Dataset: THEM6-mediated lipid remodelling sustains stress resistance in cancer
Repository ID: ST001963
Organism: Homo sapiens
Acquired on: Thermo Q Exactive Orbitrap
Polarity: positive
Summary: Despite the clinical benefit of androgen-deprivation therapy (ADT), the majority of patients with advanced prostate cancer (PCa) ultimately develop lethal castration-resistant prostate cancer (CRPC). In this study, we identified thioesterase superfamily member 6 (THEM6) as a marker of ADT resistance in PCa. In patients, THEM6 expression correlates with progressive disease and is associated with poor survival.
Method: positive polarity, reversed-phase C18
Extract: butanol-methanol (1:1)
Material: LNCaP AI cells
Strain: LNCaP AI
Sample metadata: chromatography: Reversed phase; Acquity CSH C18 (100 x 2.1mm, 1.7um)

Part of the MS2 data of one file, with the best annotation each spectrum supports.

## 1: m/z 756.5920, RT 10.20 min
57.0339:5.6 <C3H5O+>
57.0703:18.6 <C4H9+>
71.0856:23.6 <C5H11+>
81.0699:5.5 <C6H9+>
83.0858:5.0 <C6H11+>
85.1012:21.4 <C6H13+>
95.0854:4.5 <C7H11+>
109.1016:5.3 <C8H13+>
339.2879:15.8
365.3041:26.5 <C23H41O3+>
367.3205:100.0 <C23H43O3+>
390.2773:17.8 <C20H41NO4P+>
392.2939:7.1
615.5733:53.3 <C41H75O3+>
Best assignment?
Lipid PE O-38:3 (C43H82NO7P, [M+H]+); chains and positions are not fixed.

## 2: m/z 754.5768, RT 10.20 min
73.0162:5.5
75.8745:5.3
81.0700:9.0 <C6H9+>
88.1121:5.1 <C5H14N+>
93.0698:5.6 <C7H9+>
95.0856:11.4 <C7H11+>
97.0651:7.4 <C6H9O+>
103.8851:6.2
164.0086:9.3
271.2430:8.9 <C20H31+>
327.2169:6.8
363.2895:100.0 <C23H39O3+>
392.2922:38.2 <C20H43NO4P+>
Which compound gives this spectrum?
The ion is C43H81NO7P+. Likely class: Glycerophospholipids.

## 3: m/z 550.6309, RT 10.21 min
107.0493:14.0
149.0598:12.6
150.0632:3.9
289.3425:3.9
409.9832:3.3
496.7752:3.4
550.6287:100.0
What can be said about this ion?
Unassigned.

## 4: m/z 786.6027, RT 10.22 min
107.9381:2.9
167.8860:2.7
184.0734:100.0 <C5H15NO4P+>
275.0270:2.5
467.1585:3.5
601.9568:2.7
645.5828:20.7 <C42H77O4+>
659.5649:2.9
665.6827:2.7
Which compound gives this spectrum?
The ion is C44H85NO8P+. Likely class: Glycerophospholipids.

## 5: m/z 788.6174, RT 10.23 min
88.1125:1.3
184.0736:100.0 <C5H15NO4P+>
185.0764:2.1
213.8981:1.5
251.7634:1.6
266.1319:1.4
Identity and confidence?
[M+H]+ of PC 36:1, C44H86NO8P (rule-based lipid annotation). Sum composition; the individual chains are not resolved.

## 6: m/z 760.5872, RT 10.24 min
86.0965:1.6
184.0735:100.0 <C5H15NO4P+>
237.8267:1.3
239.0942:1.2
299.0620:2.1
300.0622:1.6
324.3752:1.1
359.0272:1.1
428.1364:1.2
526.7307:1.1
619.5646:18.8 <C40H75O4+>
760.5860:2.3 <C42H83NO8P+ precursor>
Best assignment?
The ion is C42H83NO8P+. Likely class: Glycerophospholipids.

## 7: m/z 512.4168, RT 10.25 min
89.0599:69.5 <C4H9O2+>
133.0862:100.0 <C6H13O3+>
169.2182:7.5
177.1129:33.9 <C8H17O4+>
256.2638:15.3 <C16H34NO+>
283.2629:30.9
327.2018:63.4 <C14H31O8+>
Annotation?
Ion C26H58NO8+, likely [M+NH4]+ of C26H54O8; structure open. Likely class: Organooxygen compounds.
Candidates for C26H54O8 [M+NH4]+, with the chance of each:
0.30 Dodecylheptaglycol, CCCCCCCCCCCCOCCOCCOCCOCCOCCOCCOCCO
0.05 CCCCCCCCCCC(C)OCCOCCOCCOCCOCCOCCOCCO (in silico)
0.65 something else

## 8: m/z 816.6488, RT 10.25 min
86.0965:2.4
184.0736:100.0 <C5H15NO4P+>
816.6497:1.9 <C46H91NO8P+ precursor>
Which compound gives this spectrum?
Ion C46H91NO8P+, likely [M+H]+ of C46H90NO8P; structure open. Likely class: Glycerophospholipids.

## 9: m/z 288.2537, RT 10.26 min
70.0652:1.6
88.0759:47.3 <C4H10NO+>
92.0563:1.7
106.0864:100.0 <C4H12NO2+>
136.8327:1.4
227.2005:22.2 <C14H27O2+ (loss of C2H7NO)>
243.0971:1.6
284.1422:1.8
288.2535:29.2 <C16H34NO3+ precursor>
Best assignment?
[M+H]+ of C16H33NO3: Lauryl diethanolamide, CCCCCCCCCCCC(=O)N(CCO)CCO, or an isomer much like it. Likely class: Fatty Acyls.
Candidates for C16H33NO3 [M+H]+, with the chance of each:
0.16 Lauryl diethanolamide, CCCCCCCCCCCC(=O)N(CCO)CCO
0.84 something else

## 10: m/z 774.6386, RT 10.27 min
86.0965:1.8
184.0735:100.0 <C5H15NO4P+>
774.6405:1.7 <C44H89NO7P+ precursor>
Which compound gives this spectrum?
Lipid PC O-36:1 (C44H88NO7P, [M+H]+); chains and positions are not fixed.

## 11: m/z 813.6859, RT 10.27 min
86.0965:1.6
184.0735:100.0 <C5H15NO4P+>
What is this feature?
Ion C47H94N2O6P+, likely [M+H]+ of C47H93N2O6P; structure open. Likely class: Sphingolipids.

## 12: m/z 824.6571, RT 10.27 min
164.9822:1.9
174.1620:2.2
184.0734:100.0 <C5H15NO4P+>
334.2012:2.1
340.8870:1.9
393.0138:2.2
682.5664:2.6
683.5974:50.9 <C45H79O4+>
824.6617:40.4 <C48H91NO7P+ precursor>
Identity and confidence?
Level 3: PC O-40:4 | C48H90NO7P | [M+H]+.

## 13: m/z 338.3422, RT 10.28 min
57.0702:12.8 <C4H9+>
69.0701:13.4 <C5H9+>
71.0858:11.1 <C5H11+>
81.0700:11.7 <C6H9+>
83.0856:19.4 <C6H11+>
95.0855:12.3 <C7H11+>
97.1014:22.1 <C7H13+>
109.1013:10.5 <C8H13+>
111.1169:20.2 <C8H15+>
135.1172:12.1 <C10H15+>
149.1325:9.4 <C11H17+>
303.3047:31.0 <C22H39+ (loss of H2O + NH3)>
321.3152:39.8 <C22H41O+ (loss of NH3)>
338.3420:100.0 <C22H44NO+ precursor>
Annotation?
[M+H]+ of FA 22:1 amide, C22H43NO; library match, given at the level the spectrum supports. (fatty acid amide)

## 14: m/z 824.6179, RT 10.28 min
184.0734:100.0 <C5H15NO4P+>
198.9837:2.4
208.1506:2.2
252.9771:2.7
278.2128:2.2
424.7526:2.3
448.8767:3.0
683.5972:48.8 <C45H79O4+>
Which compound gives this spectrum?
The ion is C47H87NO8P+. Likely class: Glycerophospholipids.

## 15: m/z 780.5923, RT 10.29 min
56.0697:10.7
58.0029:11.8
60.0594:11.5
61.8906:13.0
77.9166:13.1
116.1430:23.4 <C7H18N+>
118.1227:16.7 <C6H16NO+>
203.1811:14.4
361.2750:100.0 <C23H37O3+>
420.3267:30.3 <C29H42NO+>
442.8965:19.0
509.9387:15.3
630.5118:14.7
681.5140:15.0
Annotation?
The ion is C45H83NO7P+. Likely class: Glycerophospholipids.

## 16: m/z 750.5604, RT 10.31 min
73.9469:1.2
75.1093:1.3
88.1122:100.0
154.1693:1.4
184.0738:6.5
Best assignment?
Not annotated.

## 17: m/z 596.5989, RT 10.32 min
63.0087:3.2 <CH3O3+>
79.0107:3.3
279.0593:4.0
311.2938:9.5 <C20H39O2+>
312.3269:23.9 <C20H42NO+>
596.5991:100.0 <C38H78NO3+ precursor>
What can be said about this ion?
The ion is C38H78NO3+.

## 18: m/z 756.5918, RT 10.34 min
67.0545:6.1 <C5H7+>
81.0699:8.7 <C6H9+>
95.0853:17.4 <C7H11+>
97.1009:6.1 <C7H13+>
109.1015:8.7 <C8H13+>
121.1022:5.7 <C9H13+>
135.1165:5.4 <C10H15+>
339.2888:29.4 <C21H39O3+>
364.2620:25.8 <C18H39NO4P+>
365.3047:95.4 <C23H41O3+>
367.3197:55.1 <C23H43O3+>
392.2928:28.5 <C20H43NO4P+>
393.3367:100.0 <C25H45O3+>
615.5684:6.6
What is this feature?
Lipid PE O-38:3 (C43H82NO7P, [M+H]+); chains and positions are not fixed.

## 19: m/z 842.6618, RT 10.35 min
81.0093:1.4
86.0966:1.7
118.0735:1.5
130.8993:1.6
184.0735:100.0 <C5H15NO4P+>
586.1796:1.7
600.7252:1.7
What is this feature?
[M+H]+ of PC 40:2, C48H92NO8P (rule-based lipid annotation). Only the total of carbons and double bonds is known.

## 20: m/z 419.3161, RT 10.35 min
57.0704:30.0 <C4H9+>
63.0608:2.7
71.0858:100.0 <C5H11+>
85.1014:56.3 <C6H13+>
93.0292:3.5
107.0494:8.2 <C7H7O+>
149.0236:97.9 <C8H5O3+>
167.0343:3.3
169.8603:3.1
177.0891:4.4
207.0994:6.4
283.1516:4.6
284.0455:3.8
Best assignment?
Best formula C26H42O4 as [M+H]+; not identified further.

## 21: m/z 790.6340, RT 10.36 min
86.0965:1.2
184.0735:100.0 <C5H15NO4P+>
185.0770:12.7
186.0781:7.5
Annotation?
The ion is C44H89NO8P+. Likely class: Glycerophospholipids.

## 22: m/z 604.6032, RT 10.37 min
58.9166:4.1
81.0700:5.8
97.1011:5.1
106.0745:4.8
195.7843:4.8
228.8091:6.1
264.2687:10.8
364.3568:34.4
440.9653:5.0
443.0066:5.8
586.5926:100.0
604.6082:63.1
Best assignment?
Unknown.

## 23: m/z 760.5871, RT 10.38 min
120.0922:1.6
184.0736:100.0 <C5H15NO4P+>
220.2608:1.8
249.2878:1.8
543.2886:2.0
Which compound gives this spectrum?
Lipid: PC 34:1 (C42H82NO8P, [M+H]+). Sum composition; the individual chains are not resolved.

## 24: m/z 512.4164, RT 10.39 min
89.0598:89.7 <C4H9O2+>
105.9372:8.1
133.0859:100.0 <C6H13O3+>
134.9804:9.1
177.1127:37.1 <C8H17O4+>
256.2635:18.1 <C16H34NO+>
283.2627:30.7
327.2023:66.9 <C14H31O8+>
436.1761:8.3
464.5071:8.7
495.4020:9.2
What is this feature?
Ion C26H58NO8+, likely [M+NH4]+ of C26H54O8; structure open. Likely class: Organooxygen compounds.
Candidates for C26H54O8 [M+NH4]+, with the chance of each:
0.30 Dodecylheptaglycol, CCCCCCCCCCCCOCCOCCOCCOCCOCCOCCOCCO
0.05 CCCCCCCCCCC(C)OCCOCCOCCOCCOCCOCCOCCO (in silico)
0.65 something else

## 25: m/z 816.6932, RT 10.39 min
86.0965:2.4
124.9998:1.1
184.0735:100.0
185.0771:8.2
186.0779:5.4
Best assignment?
Not annotated.

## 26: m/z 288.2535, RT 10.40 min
70.0652:2.8
71.0698:1.5
71.9743:1.3
88.0759:53.1 <C4H10NO+>
100.8606:1.6
106.0865:100.0 <C4H12NO2+>
121.9788:1.5
133.1544:1.5
227.2012:23.8 <C14H27O2+ (loss of C2H7NO)>
249.1722:1.7
288.2541:27.4 <C16H34NO3+ precursor>
Annotation?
[M+H]+ of C16H33NO3: Lauryl diethanolamide, CCCCCCCCCCCC(=O)N(CCO)CCO, or an isomer much like it. Likely class: Fatty Acyls.
Candidates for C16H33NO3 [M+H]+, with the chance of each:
0.16 Lauryl diethanolamide, CCCCCCCCCCCC(=O)N(CCO)CCO
0.84 something else

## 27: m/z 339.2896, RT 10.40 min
57.0702:7.6 <C4H9+>
69.0701:20.6 <C5H9+>
81.0699:18.0 <C6H9+>
83.0856:17.2 <C6H11+>
95.0858:21.6 <C7H11+>
97.1014:16.7 <C7H13+>
109.1014:6.8 <C8H13+>
111.0807:5.5 <C7H11O+>
111.1172:6.4 <C8H15+>
121.1013:7.9 <C9H13+>
135.1169:12.1 <C10H15+>
304.3091:12.5
322.3182:16.4
339.2898:100.0 <C21H39O3+ precursor>
What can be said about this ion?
The ion is C21H39O3+. Likely class: Glycerolipids. Possibly formed in the source.

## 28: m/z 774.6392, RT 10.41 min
184.0735:100.0 <C5H15NO4P+>
345.7786:2.2
471.3534:2.1
633.5844:3.5
Best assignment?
Ion C44H89NO7P+, likely [M+H]+ of C44H88NO7P; structure open. Likely class: Glycerophospholipids.

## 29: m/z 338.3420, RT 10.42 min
57.0703:12.0 <C4H9+>
69.0702:13.3 <C5H9+>
71.0858:11.7 <C5H11+>
81.0701:14.5 <C6H9+>
83.0856:22.3 <C6H11+>
95.0858:13.2 <C7H11+>
97.1013:23.2 <C7H13+>
111.1171:17.7 <C8H15+>
121.1014:12.0 <C9H13+>
135.1168:14.5 <C10H15+>
149.1327:13.8 <C11H17+>
303.3048:28.9 <C22H39+ (loss of H2O + NH3)>
321.3153:33.8 <C22H41O+ (loss of NH3)>
338.3421:100.0 <C22H44NO+ precursor>
What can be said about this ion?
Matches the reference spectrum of FA 22:1 amide: C22H43NO, ion [M+H]+. (fatty acid amide)

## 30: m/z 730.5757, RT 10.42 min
97.1003:6.6
135.1169:9.2 <C10H15+>
157.0496:6.3 <C7H9O4+>
191.9906:6.5
259.8116:5.9
279.3433:6.6
311.2567:12.7
339.2896:100.0 <C21H39O3+>
376.0481:6.8
392.2911:25.5 <C24H40O4+•>
411.4070:8.3
512.8621:6.7
Identity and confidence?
The ion is C41H81NO7P+. Likely class: Glycerophospholipids.

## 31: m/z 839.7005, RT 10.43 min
83.8758:2.1
109.9237:1.7
152.1960:2.2
154.8958:1.8
184.0735:100.0 <C5H15NO4P+>
379.8235:2.1
385.4231:2.0
444.3101:2.3
448.3374:2.2
Identity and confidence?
Level 3: SM 44:3;O2 | C49H95N2O6P | [M+H]+.

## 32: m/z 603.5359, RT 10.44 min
55.0546:3.8 <C4H7+>
57.0702:3.8 <C4H9+>
69.0701:15.6 <C5H9+>
81.0701:20.0 <C6H9+>
83.0856:15.9 <C6H11+>
95.0856:26.2 <C7H11+>
97.1012:14.4 <C7H13+>
109.1014:13.3 <C8H13+>
111.1167:6.3 <C8H15+>
121.1010:15.0 <C9H13+>
135.1171:14.9 <C10H15+>
247.2426:7.6 <C18H31+>
265.2532:16.7 <C18H33O+>
603.5364:100.0 <C39H71O4+ precursor>
Identity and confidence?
The ion is C39H71O4+. Likely class: Glycerolipids.

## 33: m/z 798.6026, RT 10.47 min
93.0698:6.6 <C7H9+>
95.0856:6.3 <C7H11+>
109.1013:5.4 <C8H13+>
147.8187:4.2
184.0736:39.4 <C5H15NO4P+>
241.0531:4.6
369.3367:77.6 <C23H45O3+>
498.2660:5.1
657.5834:100.0 <C43H77O4+>
Annotation?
The ion is C45H85NO8P+. Likely class: Glycerophospholipids.
